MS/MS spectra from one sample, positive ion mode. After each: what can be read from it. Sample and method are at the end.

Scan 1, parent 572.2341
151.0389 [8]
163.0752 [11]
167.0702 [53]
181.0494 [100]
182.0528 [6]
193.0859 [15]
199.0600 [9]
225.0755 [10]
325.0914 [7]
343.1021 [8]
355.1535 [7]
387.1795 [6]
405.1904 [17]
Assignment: Ion C26H38NO13+, likely [M+NH4]+ of C26H34O13; structure open. It comes off at 3.4 min.
Annotated peaks: 151.0389: C8H7O3+; 163.0752: C10H11O2+; 167.0702: C9H11O3+; 181.0494: C9H9O4+; 193.0859: C11H13O3+; 199.0600: C9H11O5+; 225.0755: C11H13O5+; 325.0914: C15H17O8+; 343.1021: C15H19O9+; 387.1795: C22H27O6+; 405.1904: C22H29O7+

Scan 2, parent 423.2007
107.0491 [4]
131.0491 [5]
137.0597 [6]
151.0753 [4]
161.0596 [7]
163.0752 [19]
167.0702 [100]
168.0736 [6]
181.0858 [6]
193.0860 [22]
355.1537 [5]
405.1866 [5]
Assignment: The ion is C22H31O8+. Class: Dibenzylbutane lignans. It comes off at 3.4 min.
Annotated peaks: 107.0491: C7H7O+; 131.0491: C9H7O+; 137.0597: C8H9O2+; 151.0753: C9H11O2+; 161.0596: C10H9O2+; 163.0752: C10H11O2+; 167.0702: C9H11O3+; 181.0858: C10H13O3+; 193.0860: C11H13O3+; 355.1537: C21H23O5+ (loss of CH8O3)

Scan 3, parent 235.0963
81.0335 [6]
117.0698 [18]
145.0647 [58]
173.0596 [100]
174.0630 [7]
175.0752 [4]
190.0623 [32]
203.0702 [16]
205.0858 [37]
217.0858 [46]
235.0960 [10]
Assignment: The ion is C13H15O4+. It comes off at 3.4 min.
Annotated peaks: 81.0335: C5H5O+; 117.0698: C9H9+; 145.0647: C10H9O+ (loss of C3H6O3); 173.0596: C11H9O2+ (loss of C2H6O2); 175.0752: C11H11O2+ (loss of C2H4O2); 190.0623: C11H10O3+•; 203.0702: C12H11O3+ (loss of CH4O); 205.0858: C12H13O3+ (loss of CH2O); 217.0858: C13H13O3+ (loss of H2O); 235.0960: C13H15O4+ (precursor)

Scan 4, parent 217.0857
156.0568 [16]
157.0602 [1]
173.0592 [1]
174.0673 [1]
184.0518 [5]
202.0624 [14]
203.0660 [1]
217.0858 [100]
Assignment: The ion is C13H13O3+. It comes off at 3.4 min.
Annotated peaks: 156.0568: C11H8O+•; 173.0592: C11H9O2+ (loss of C2H4O); 184.0518: C12H8O2+•; 202.0624: C12H10O3+•; 217.0858: C13H13O3+ (precursor)

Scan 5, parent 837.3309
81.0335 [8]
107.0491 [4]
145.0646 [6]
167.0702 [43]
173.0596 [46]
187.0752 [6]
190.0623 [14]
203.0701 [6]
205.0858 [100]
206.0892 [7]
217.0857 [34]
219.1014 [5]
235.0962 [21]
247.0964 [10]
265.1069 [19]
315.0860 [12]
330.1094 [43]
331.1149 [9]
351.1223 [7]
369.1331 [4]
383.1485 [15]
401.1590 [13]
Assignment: The ion is C44H53O16+. It comes off at 3.5 min.
Annotated peaks: 81.0335: C5H5O+; 107.0491: C7H7O+; 145.0646: C10H9O+; 167.0702: C9H11O3+; 173.0596: C11H9O2+; 187.0752: C12H11O2+; 190.0623: C11H10O3+•; 203.0701: C12H11O3+; 205.0858: C12H13O3+; 217.0857: C13H13O3+; 219.1014: C13H15O3+; 235.0962: C13H15O4+; 247.0964: C14H15O4+; 265.1069: C14H17O5+; 315.0860: C17H15O6+; 330.1094: C18H18O6+•; 351.1223: C21H19O5+; 369.1331: C21H21O6+; 383.1485: C22H23O6+; 401.1590: C22H25O7+
Structure candidates for C22H26O8 [2M+H]+, most likely first: syringaresinol, COc1cc(C2OCC3C(c4cc(OC)c(O)c(OC)c4)OCC23)cc(OC)c1O, p=0.30; none of these, p=0.70

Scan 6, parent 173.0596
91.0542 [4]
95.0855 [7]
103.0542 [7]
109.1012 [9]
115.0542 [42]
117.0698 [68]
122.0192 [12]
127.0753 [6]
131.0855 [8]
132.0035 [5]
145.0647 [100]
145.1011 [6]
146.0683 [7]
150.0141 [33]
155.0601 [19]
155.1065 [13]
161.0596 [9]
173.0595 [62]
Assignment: The ion is C11H9O2+. Possibly formed in the source. It comes off at 3.5 min.
Annotated peaks: 91.0542: C7H7+ (loss of C4H2O2); 103.0542: C8H7+ (loss of C3H2O2); 115.0542: C9H7+ (loss of C2H2O2); 117.0698: C9H9+ (loss of C2O2); 145.0647: C10H9O+ (loss of CO); 173.0595: C11H9O2+ (precursor)

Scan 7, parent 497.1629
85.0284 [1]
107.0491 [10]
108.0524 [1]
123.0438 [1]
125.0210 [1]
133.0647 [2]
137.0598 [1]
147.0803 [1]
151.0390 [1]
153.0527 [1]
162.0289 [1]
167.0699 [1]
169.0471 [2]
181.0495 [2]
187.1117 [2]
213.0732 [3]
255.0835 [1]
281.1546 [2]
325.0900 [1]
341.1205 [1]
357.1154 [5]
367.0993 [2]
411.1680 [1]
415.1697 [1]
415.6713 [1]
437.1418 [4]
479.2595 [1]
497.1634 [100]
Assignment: Ion C21H30NaO12+, likely [M+Na]+ of C21H30O12; structure open. It comes off at 3.5 min.
Annotated peaks: 85.0284: C4H5O2+; 107.0491: C7H7O+; 123.0438: C7H7O2+; 125.0210: C4H6NaO3+; 133.0647: C9H9O+; 137.0598: C8H9O2+; 147.0803: C10H11O+; 151.0390: C8H7O3+; 153.0527: C6H10NaO3+; 167.0699: C9H11O3+; 169.0471: C6H10NaO4+; 181.0495: C9H9O4+; 187.1117: C13H15O+; 213.0732: C8H14NaO5+; 255.0835: C10H16NaO6+; 325.0900: C13H18NaO8+; 341.1205: C14H22NaO8+; 357.1154: C14H22NaO9+; 367.0993: C15H20NaO9+; 437.1418: C19H26NaO10+ (loss of C2H4O2); 497.1634: C21H30NaO12+ (precursor)

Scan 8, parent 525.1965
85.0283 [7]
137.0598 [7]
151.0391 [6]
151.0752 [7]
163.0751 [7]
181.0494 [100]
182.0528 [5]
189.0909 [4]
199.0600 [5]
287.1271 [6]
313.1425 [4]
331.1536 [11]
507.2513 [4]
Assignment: Ion C25H33O12+, likely [M+H]+ of C25H32O12; structure open. It comes off at 3.6 min.
Annotated peaks: 85.0283: C4H5O2+; 137.0598: C8H9O2+; 151.0391: C8H7O3+; 151.0752: C9H11O2+; 163.0751: C10H11O2+; 181.0494: C9H9O4+; 189.0909: C12H13O2+; 199.0600: C9H11O5+; 287.1271: C17H19O4+; 313.1425: C19H21O4+; 331.1536: C19H23O5+
Structure candidates for C25H32O12 [M+H]+, most likely first: COc1cc(C(=O)OCC2OC(Oc3cc(C)c(O)cc3C(C)CO)C(O)C(O)C2O)cc(OC)c1O (in silico), p=0.13; COc1cc(CCCO)ccc1OC1OC(COC(=O)c2cc(OC)c(O)c(OC)c2)C(O)C(O)C1O (in silico), p=0.07; none of these, p=0.80

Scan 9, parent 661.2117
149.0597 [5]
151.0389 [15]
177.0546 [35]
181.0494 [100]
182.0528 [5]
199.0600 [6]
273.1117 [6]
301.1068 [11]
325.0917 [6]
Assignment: The ion is C32H37O15+. It comes off at 3.6 min.
Annotated peaks: 149.0597: C9H9O2+; 151.0389: C8H7O3+; 177.0546: C10H9O3+; 181.0494: C9H9O4+; 199.0600: C9H11O5+; 273.1117: C16H17O4+; 301.1068: C17H17O5+; 325.0917: C15H17O8+

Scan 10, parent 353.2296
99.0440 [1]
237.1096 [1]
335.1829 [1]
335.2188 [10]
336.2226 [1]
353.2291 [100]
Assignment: Ion C18H34NaO5+, likely [M+Na]+ of C18H34O5; structure open. It comes off at 3.6 min.
Annotated peaks: 99.0440: C5H7O2+; 237.1096: C11H18NaO4+; 335.2188: C18H32NaO4+ (loss of H2O); 353.2291: C18H34NaO5+ (precursor)

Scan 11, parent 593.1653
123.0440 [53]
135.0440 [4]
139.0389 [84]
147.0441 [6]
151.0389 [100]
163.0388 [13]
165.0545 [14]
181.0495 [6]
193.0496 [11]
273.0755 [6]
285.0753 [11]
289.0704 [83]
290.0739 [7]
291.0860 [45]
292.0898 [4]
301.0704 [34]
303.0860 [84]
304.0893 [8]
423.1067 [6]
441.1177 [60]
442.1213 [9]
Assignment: Ion C31H29O12+, likely [M+H]+ of C31H28O12; structure open. Class: Flavonoids. It comes off at 3.6 min.
Annotated peaks: 123.0440: C7H7O2+; 135.0440: C8H7O2+; 139.0389: C7H7O3+; 147.0441: C9H7O2+; 151.0389: C8H7O3+; 163.0388: C9H7O3+; 165.0545: C9H9O3+; 181.0495: C9H9O4+; 193.0496: C10H9O4+; 273.0755: C15H13O5+; 285.0753: C16H13O5+; 289.0704: C15H13O6+; 291.0860: C15H15O6+; 301.0704: C16H13O6+; 303.0860: C16H15O6+; 423.1067: C23H19O8+; 441.1177: C23H21O9+
Structure candidates for C31H28O12 [M+H]+, most likely first: 8,8'-Methylenebiscatechin, Oc1ccc(C2Oc3c(Cc4c(O)cc(O)c5c4OC(c4ccc(O)c(O)c4)C(O)C5)c(O)cc(O)c3CC2O)cc1O, p=0.10; Oc1ccc(C2Oc3cc(O)c(Cc4c(O)cc(O)c5c4OC(c4ccc(O)c(O)c4)C(O)C5)c(O)c3CC2O)cc1O, p=0.09; Oc1ccc(C2Oc3cc(O)c(Cc4c(O)cc5c(c4O)CC(O)C(c4ccc(O)c(O)c4)O5)c(O)c3CC2O)cc1O, p=0.08; none of these, p=0.73

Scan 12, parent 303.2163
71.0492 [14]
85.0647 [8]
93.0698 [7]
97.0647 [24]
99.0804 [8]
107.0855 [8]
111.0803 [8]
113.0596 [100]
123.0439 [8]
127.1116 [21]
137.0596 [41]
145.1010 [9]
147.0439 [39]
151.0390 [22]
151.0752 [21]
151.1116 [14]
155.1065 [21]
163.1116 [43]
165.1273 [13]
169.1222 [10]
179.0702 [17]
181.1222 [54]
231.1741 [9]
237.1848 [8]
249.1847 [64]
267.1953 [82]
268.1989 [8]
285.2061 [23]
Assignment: Ion C16H31O5+, likely [M+H]+ of C16H30O5; structure open. It comes off at 3.6 min.
Annotated peaks: 71.0492: C4H7O+; 85.0647: C5H9O+; 93.0698: C7H9+; 97.0647: C6H9O+; 99.0804: C6H11O+; 107.0855: C8H11+; 111.0803: C7H11O+; 113.0596: C6H9O2+; 123.0439: C7H7O2+; 127.1116: C8H15O+; 137.0596: C8H9O2+; 145.1010: C11H13+; 151.0752: C9H11O2+; 151.1116: C10H15O+; 155.1065: C9H15O2+; 163.1116: C11H15O+; 165.1273: C11H17O+; 169.1222: C10H17O2+; 231.1741: C16H23O+ (loss of H8O4); 237.1848: C15H25O2+ (loss of CH6O3); 249.1847: C16H25O2+ (loss of 3 H2O); 267.1953: C16H27O3+ (loss of 2 H2O); 285.2061: C16H29O4+ (loss of H2O)

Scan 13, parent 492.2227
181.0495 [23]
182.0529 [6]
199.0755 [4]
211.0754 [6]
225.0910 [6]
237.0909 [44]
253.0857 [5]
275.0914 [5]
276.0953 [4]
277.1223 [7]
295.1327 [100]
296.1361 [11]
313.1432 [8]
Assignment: Ion C25H34NO9+, likely [M+NH4]+ of C25H30O9; structure open. It comes off at 3.7 min.
Annotated peaks: 181.0495: C9H9O4+; 199.0755: C13H11O2+; 211.0754: C14H11O2+; 225.0910: C15H13O2+; 237.0909: C16H13O2+; 253.0857: C16H13O3+; 275.0914: C15H15O5+; 295.1327: C19H19O3+; 313.1432: C19H21O4+

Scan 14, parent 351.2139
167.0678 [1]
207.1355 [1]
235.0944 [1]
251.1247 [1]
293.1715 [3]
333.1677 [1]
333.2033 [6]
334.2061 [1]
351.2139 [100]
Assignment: Ion C18H32NaO5+, likely [M+Na]+ of C18H32O5; structure open. It comes off at 3.7 min.
Annotated peaks: 167.0678: C7H12NaO3+; 207.1355: C11H20NaO2+; 235.0944: C11H16NaO4+; 251.1247: C12H20NaO4+; 293.1715: C15H26NaO4+ (loss of C3H6O); 333.2033: C18H30NaO4+ (loss of H2O); 351.2139: C18H32NaO5+ (precursor)

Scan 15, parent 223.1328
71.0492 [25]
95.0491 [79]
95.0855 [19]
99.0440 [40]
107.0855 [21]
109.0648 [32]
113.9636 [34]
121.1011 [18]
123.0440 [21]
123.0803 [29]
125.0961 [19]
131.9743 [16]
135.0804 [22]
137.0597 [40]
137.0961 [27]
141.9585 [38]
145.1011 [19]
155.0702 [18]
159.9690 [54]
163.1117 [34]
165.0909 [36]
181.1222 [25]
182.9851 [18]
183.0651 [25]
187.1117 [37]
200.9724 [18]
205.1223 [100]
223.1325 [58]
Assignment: The ion is C13H19O3+. It comes off at 3.8 min.
Annotated peaks: 71.0492: C4H7O+; 95.0491: C6H7O+; 95.0855: C7H11+; 99.0440: C5H7O2+; 107.0855: C8H11+; 109.0648: C7H9O+; 123.0440: C7H7O2+; 123.0803: C8H11O+; 135.0804: C9H11O+ (loss of C4H8O2); 137.0597: C8H9O2+ (loss of C5H10O); 137.0961: C9H13O+ (loss of C4H6O2); 145.1011: C11H13+ (loss of C2H6O3); 155.0702: C8H11O3+ (loss of C5H8); 163.1117: C11H15O+ (loss of C2H4O2); 165.0909: C10H13O2+ (loss of C3H6O); 181.1222: C11H17O2+ (loss of C2H2O); 187.1117: C13H15O+ (loss of 2 H2O); 205.1223: C13H17O2+ (loss of H2O); 223.1325: C13H19O3+ (precursor)

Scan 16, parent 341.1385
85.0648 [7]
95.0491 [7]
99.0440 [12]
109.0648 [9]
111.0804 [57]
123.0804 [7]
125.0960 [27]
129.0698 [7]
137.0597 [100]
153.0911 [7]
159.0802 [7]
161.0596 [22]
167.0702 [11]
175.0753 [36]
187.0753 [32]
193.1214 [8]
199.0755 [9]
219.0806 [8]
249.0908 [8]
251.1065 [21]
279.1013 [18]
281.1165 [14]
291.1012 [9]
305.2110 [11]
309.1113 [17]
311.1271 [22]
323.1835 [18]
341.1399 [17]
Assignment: The ion is C20H21O5+. It comes off at 3.8 min.
Annotated peaks: 85.0648: C5H9O+; 95.0491: C6H7O+; 99.0440: C5H7O2+; 109.0648: C7H9O+; 111.0804: C7H11O+; 123.0804: C8H11O+; 129.0698: C10H9+; 137.0597: C8H9O2+; 153.0911: C9H13O2+; 159.0802: C11H11O+; 161.0596: C10H9O2+; 167.0702: C9H11O3+; 175.0753: C11H11O2+; 187.0753: C12H11O2+; 193.1214: C12H17O2+; 199.0755: C13H11O2+; 219.0806: C16H11O+; 249.0908: C17H13O2+ (loss of C3H8O3); 251.1065: C17H15O2+ (loss of C3H6O3); 279.1013: C18H15O3+ (loss of C2H6O2); 281.1165: C18H17O3+ (loss of C2H4O2); 291.1012: C19H15O3+ (loss of CH6O2); 309.1113: C19H17O4+ (loss of CH4O); 311.1271: C19H19O4+ (loss of CH2O); 341.1399: C20H21O5+ (precursor)
Structure candidates for C20H22O6 [M+H-H2O]+, most likely first: Dehydrodiconiferyl alcohol, COc1cc(C2Oc3c(OC)cc(C=CCO)cc3C2CO)ccc1O, p=0.16; pinoresinol, COc1cc(C2OCC3C(c4ccc(O)c(OC)c4)OCC23)ccc1O, p=0.11; none of these, p=0.73

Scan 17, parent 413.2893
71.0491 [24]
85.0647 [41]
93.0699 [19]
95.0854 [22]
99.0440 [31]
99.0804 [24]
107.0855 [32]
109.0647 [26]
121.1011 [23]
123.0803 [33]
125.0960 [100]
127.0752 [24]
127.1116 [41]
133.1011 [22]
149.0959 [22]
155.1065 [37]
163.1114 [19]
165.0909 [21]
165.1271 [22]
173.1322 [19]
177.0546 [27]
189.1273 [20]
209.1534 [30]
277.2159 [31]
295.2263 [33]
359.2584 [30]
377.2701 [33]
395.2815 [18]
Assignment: Ion formula probably C23H41O6+. It comes off at 3.9 min.
Annotated peaks: 71.0491: C4H7O+; 85.0647: C5H9O+; 93.0699: C7H9+; 95.0854: C7H11+; 99.0440: C5H7O2+; 99.0804: C6H11O+; 107.0855: C8H11+; 109.0647: C7H9O+; 123.0803: C8H11O+; 127.0752: C7H11O2+; 127.1116: C8H15O+; 133.1011: C10H13+; 149.0959: C10H13O+; 155.1065: C9H15O2+; 163.1114: C11H15O+; 165.0909: C10H13O2+; 165.1271: C11H17O+; 173.1322: C13H17+; 177.0546: C10H9O3+; 189.1273: C13H17O+; 209.1534: C13H21O2+; 277.2159: C18H29O2+; 295.2263: C18H31O3+; 359.2584: C23H35O3+ (loss of 3 H2O)

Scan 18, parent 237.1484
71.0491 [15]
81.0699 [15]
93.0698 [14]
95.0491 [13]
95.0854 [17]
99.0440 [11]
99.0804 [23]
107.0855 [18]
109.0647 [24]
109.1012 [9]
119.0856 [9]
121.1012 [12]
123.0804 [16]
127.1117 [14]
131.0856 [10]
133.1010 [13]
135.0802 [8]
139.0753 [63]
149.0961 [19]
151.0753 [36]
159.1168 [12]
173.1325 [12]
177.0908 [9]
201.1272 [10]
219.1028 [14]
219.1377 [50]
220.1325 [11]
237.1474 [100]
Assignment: The ion is C14H21O3+. It comes off at 3.9 min.
Annotated peaks: 71.0491: C4H7O+; 81.0699: C6H9+; 93.0698: C7H9+; 95.0491: C6H7O+; 95.0854: C7H11+; 99.0440: C5H7O2+; 99.0804: C6H11O+; 107.0855: C8H11+; 109.0647: C7H9O+; 109.1012: C8H13+; 119.0856: C9H11+; 123.0804: C8H11O+; 127.1117: C8H15O+; 131.0856: C10H11+; 133.1010: C10H13+; 135.0802: C9H11O+; 139.0753: C8H11O2+ (loss of C6H10O); 149.0961: C10H13O+ (loss of C4H8O2); 151.0753: C9H11O2+ (loss of C5H10O); 159.1168: C12H15+ (loss of C2H6O3); 173.1325: C13H17+ (loss of CH2O2 + H2O); 177.0908: C11H13O2+ (loss of C3H8O); 201.1272: C14H17O+ (loss of 2 H2O); 219.1377: C14H19O2+ (loss of H2O); 237.1474: C14H21O3+ (precursor)

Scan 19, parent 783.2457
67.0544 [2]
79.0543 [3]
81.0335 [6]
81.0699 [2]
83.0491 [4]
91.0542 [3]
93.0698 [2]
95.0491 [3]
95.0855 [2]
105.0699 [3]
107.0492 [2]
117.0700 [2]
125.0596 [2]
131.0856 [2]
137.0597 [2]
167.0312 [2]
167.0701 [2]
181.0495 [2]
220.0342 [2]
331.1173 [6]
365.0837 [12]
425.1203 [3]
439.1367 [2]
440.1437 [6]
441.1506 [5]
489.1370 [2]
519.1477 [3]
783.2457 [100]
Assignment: Ion C37H44NaO17+, likely [M+Na]+ of C37H44O17; structure open. Class: Lignan glycosides. It comes off at 4.0 min.
Annotated peaks: 67.0544: C5H7+; 79.0543: C6H7+; 81.0335: C5H5O+; 81.0699: C6H9+; 83.0491: C5H7O+; 91.0542: C7H7+; 93.0698: C7H9+; 95.0491: C6H7O+; 95.0855: C7H11+; 105.0699: C8H9+; 107.0492: C7H7O+; 117.0700: C9H9+; 125.0596: C7H9O2+; 131.0856: C10H11+; 137.0597: C8H9O2+; 167.0312: C6H8NaO4+; 167.0701: C9H11O3+; 181.0495: C9H9O4+; 220.0342: C9H9NaO5+•; 331.1173: C18H19O6+; 365.0837: C15H18NaO9+; 425.1203: C21H22NaO8+; 439.1367: C22H24NaO8+; 440.1437: C22H25NaO8+•; 441.1506: C22H26NaO8+; 489.1370: C22H26NaO11+; 783.2457: C37H44NaO17+ (precursor)
Structure candidates for C37H44O17 [M+Na]+, most likely first: COc1cc(C(=O)OCC2OC(Oc3c(OC)cc(C4OCC5C(c6cc(OC)c(O)c(OC)c6)OCC45)cc3OC)C(O)C(O)C2O)cc(OC)c1O (in silico), p=0.18; none of these, p=0.82

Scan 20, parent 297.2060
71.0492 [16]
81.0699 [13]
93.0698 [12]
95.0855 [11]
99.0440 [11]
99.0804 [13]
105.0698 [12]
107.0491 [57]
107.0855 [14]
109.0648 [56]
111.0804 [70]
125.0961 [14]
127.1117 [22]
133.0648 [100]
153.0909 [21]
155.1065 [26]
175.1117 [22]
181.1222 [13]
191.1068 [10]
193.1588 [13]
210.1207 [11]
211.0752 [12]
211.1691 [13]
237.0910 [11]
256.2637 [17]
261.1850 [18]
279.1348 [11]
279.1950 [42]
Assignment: Ion formula probably C17H29O4+. It comes off at 4.1 min.
Annotated peaks: 71.0492: C4H7O+; 81.0699: C6H9+; 93.0698: C7H9+; 95.0855: C7H11+; 99.0440: C5H7O2+; 99.0804: C6H11O+; 105.0698: C8H9+; 107.0491: C7H7O+; 107.0855: C8H11+; 109.0648: C7H9O+; 111.0804: C7H11O+; 127.1117: C8H15O+; 133.0648: C9H9O+; 153.0909: C9H13O2+; 155.1065: C9H15O2+; 181.1222: C11H17O2+; 193.1588: C13H21O+; 211.1691: C13H23O2+ (loss of C4H6O2); 261.1850: C17H25O2+ (loss of 2 H2O); 279.1950: C17H27O3+ (loss of H2O)

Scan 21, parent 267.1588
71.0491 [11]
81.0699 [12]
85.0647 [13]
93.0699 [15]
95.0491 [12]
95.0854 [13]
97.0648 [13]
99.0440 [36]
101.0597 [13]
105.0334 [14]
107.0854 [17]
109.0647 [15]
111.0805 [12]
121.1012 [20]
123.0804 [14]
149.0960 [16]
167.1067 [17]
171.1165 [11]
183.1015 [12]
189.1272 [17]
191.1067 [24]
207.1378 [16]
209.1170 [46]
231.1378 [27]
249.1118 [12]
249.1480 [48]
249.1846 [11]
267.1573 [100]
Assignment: No annotation. It comes off at 4.2 min.

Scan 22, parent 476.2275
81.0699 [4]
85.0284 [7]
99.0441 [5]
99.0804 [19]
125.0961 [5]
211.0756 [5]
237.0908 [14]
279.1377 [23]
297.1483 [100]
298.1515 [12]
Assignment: Ion C25H34NO8+, likely [M+NH4]+ of C25H30O8; structure open. It comes off at 4.2 min.
Annotated peaks: 81.0699: C6H9+; 85.0284: C4H5O2+; 99.0441: C5H7O2+; 99.0804: C6H11O+; 211.0756: C14H11O2+; 237.0908: C16H13O2+; 279.1377: C19H19O2+; 297.1483: C19H21O3+
Structure candidates for C25H30O8 [M+NH4]+, most likely first: O=C1CCCCc2ccc(O)c(c2)-c2cc(ccc2OC2OC(CO)C(O)C(O)C2O)CC1, p=0.14; O=C1CCCCc2ccc(OC3OC(CO)C(O)C(O)C3O)c(c2)Oc2ccc(cc2)CC1, p=0.11; none of these, p=0.75

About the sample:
Source given for the study: built environment
Instrument: Q Exactive
Extract: 50% ethanol
Method: C18 positive ESI Q Exactive Plus
Project: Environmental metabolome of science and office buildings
Tags: built environment
MassIVE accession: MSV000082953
